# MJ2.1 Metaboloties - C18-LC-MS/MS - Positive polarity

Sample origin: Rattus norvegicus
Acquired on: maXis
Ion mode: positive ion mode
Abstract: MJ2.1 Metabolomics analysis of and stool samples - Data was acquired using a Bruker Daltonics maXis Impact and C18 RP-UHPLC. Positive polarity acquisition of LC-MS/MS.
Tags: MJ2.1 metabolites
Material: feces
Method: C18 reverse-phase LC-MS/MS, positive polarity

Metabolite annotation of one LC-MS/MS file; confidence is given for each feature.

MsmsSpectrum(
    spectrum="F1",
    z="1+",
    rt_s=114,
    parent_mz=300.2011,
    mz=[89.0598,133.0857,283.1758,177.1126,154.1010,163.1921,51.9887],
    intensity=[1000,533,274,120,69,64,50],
    assignment=["C4H9O2+","C6H13O3+","C12H27O7+ (loss of NH3)","","","",""]
)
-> [M+NH4]+ of C12H26O7: Hexaethylene glycol, OCCOCCOCCOCCOCCOCCO, or an isomer much like it.
Possible structures for C12H26O7 [M+NH4]+ (probability): 0.47 Hexaethylene glycol, OCCOCCOCCOCCOCCOCCO | 0.53 other

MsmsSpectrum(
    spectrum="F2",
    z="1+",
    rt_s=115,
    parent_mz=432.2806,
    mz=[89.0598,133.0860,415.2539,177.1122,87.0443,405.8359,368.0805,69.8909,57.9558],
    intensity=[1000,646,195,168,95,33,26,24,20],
    assignment=["C4H9O2+","C6H13O3+","C18H39O10+ (loss of NH3)","C8H17O4+","C4H7O2+","","","",""]
)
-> [M+NH4]+ of C18H38O10: Nonaethylene glycol, OCCOCCOCCOCCOCCOCCOCCOCCOCCO, or an isomer much like it.
Possible structures for C18H38O10 [M+NH4]+ (probability): 0.44 Nonaethylene glycol, OCCOCCOCCOCCOCCOCCOCCOCCOCCO | 0.56 other

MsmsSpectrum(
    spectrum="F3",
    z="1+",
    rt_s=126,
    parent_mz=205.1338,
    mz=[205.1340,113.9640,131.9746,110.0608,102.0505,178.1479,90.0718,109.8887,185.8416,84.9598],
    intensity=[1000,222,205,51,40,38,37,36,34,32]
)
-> Unassigned.

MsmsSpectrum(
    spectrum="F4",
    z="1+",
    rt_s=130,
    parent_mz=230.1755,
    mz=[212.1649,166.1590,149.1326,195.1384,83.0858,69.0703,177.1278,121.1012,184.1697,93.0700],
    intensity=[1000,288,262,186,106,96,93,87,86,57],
    assignment=["C12H22NO2+ (loss of H2O)","C11H20N+ (loss of CH2O2 + H2O)","C11H17+ (loss of CH7NO3)","C12H19O2+ (loss of H2O + NH3)","C6H11+","C5H9+","C12H17O+ (loss of 2 H2O + NH3)","C9H13+","C11H22NO+ (loss of CH2O2)","C7H9+"]
)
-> Ion C12H24NO3+, likely [M+H]+ of C12H23NO3; structure open.
Possible structures for C12H23NO3 [M+H]+ (probability): 0.21 12-amino-12-oxododecanoic acid, NC(=O)CCCCCCCCCCC(=O)O (in silico) | 0.79 other

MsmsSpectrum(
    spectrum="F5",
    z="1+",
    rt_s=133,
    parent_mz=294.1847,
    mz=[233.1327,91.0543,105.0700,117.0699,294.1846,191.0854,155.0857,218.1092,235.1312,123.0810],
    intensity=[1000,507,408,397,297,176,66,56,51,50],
    assignment=["C18H17+ (loss of C2H7NO)","C7H7+","C8H9+","C9H9+","precursor","C15H11+","C12H11+","","","C8H11O+"]
)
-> Composition C20H24NO+; not identified further.

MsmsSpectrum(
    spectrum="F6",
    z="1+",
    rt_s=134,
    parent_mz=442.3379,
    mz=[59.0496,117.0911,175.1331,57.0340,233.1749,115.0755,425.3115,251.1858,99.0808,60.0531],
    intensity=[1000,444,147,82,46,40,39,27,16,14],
    assignment=["C3H7O+","C6H13O2+","C9H19O3+","C3H5O+","C12H25O4+","C6H11O2+","","","",""]
)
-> [M+NH4]+ of C21H44O8: PPG (7), CC(O)COC(C)COC(C)COC(C)COC(C)COC(C)COC(C)CO, or an isomer much like it.
Possible structures for C21H44O8 [M+NH4]+ (probability): 0.43 PPG (7), CC(O)COC(C)COC(C)COC(C)COC(C)COC(C)COC(C)CO | 0.03 CC(O)COCC(C)OCC(C)OCC(C)OCC(C)OCC(C)OCC(C)O | 0.54 other

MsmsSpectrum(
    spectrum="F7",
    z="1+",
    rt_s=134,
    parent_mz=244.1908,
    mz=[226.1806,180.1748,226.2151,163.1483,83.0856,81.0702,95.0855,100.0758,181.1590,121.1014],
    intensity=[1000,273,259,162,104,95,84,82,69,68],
    assignment=["C13H24NO2+ (loss of H2O)","C12H22N+ (loss of CH2O2 + H2O)","","C12H19+ (loss of CH7NO3)","C6H11+","C6H9+","C7H11+","C5H10NO+","C12H21O+ (loss of CH5NO2)","C9H13+"]
)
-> Ion C13H26NO3+, likely [M+H]+ of C13H25NO3; structure open.
Possible structures for C13H25NO3 [M+H]+ (probability): 0.21 13-amino-13-oxotridecanoic acid, NC(=O)CCCCCCCCCCCC(=O)O (in silico) | 0.79 other

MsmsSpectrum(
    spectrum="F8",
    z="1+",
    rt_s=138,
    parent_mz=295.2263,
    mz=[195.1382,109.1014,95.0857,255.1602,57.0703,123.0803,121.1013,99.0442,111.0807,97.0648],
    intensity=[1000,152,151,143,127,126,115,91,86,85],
    assignment=["C12H19O2+","C8H13+","C7H11+","","C4H9+","C8H11O+","C9H13+","C5H7O2+","C7H11O+","C6H9O+"]
)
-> Composition C18H31O3+; not identified further.

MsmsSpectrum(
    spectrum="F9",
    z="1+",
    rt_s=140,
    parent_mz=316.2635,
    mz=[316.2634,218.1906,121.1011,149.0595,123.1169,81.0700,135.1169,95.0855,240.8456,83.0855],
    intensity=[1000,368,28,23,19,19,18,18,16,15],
    assignment=["precursor","C15H24N+ (loss of C6H10O)","C9H13+","","C9H15+","C6H9+","C10H15+","C7H11+","","C6H11+"]
)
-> Tentative composition C21H34NO+.

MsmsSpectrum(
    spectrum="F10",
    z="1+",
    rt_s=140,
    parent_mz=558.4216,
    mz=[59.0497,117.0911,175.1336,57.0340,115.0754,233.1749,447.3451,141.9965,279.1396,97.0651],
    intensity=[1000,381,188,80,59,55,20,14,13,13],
    assignment=["C3H7O+","C6H13O2+","C9H19O3+","C3H5O+","C6H11O2+","C12H25O4+","","","",""]
)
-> [M+NH4]+ of C27H56O10: PPG (9), CC(O)COC(C)COC(C)COC(C)COC(C)COC(C)COC(C)COC(C)COC(C)CO, or an isomer much like it.
Possible structures for C27H56O10 [M+NH4]+ (probability): 0.49 PPG (9), CC(O)COC(C)COC(C)COC(C)COC(C)COC(C)COC(C)COC(C)COC(C)CO | 0.51 other

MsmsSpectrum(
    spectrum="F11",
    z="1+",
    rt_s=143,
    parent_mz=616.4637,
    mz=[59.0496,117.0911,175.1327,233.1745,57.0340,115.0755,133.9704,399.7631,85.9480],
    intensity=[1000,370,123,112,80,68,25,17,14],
    assignment=["C3H7O+","C6H13O2+","C9H19O3+","C12H25O4+","C3H5O+","C6H11O2+","","",""]
)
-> [M+NH4]+ of C30H62O11: PPG (10), CC(O)COC(C)COC(C)COC(C)COC(C)COC(C)COC(C)COC(C)COC(C)COC(C)CO, or an isomer much like it.
Possible structures for C30H62O11 [M+NH4]+ (probability): 0.41 PPG (10), CC(O)COC(C)COC(C)COC(C)COC(C)COC(C)COC(C)COC(C)COC(C)COC(C)CO | 0.06 CC(O)COC(C)COC(C)COC(C)COC(C)COCC(C)OCC(C)OCC(C)OCC(C)OCC(C)O | 0.53 other

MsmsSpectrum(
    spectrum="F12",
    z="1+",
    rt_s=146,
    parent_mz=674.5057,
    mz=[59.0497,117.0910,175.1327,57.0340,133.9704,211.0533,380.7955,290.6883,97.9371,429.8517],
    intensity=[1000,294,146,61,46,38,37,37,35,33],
    assignment=["C3H7O+","C6H13O2+","C9H19O3+","C3H5O+","","","","","",""]
)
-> [M+NH4]+ of C33H68O12: PPG (11), CC(O)COC(C)COC(C)COC(C)COC(C)COC(C)COC(C)COC(C)COC(C)COC(C)COC(C)CO, or an isomer much like it.
Possible structures for C33H68O12 [M+NH4]+ (probability): 0.46 PPG (11), CC(O)COC(C)COC(C)COC(C)COC(C)COC(C)COC(C)COC(C)COC(C)COC(C)COC(C)CO | 0.54 other
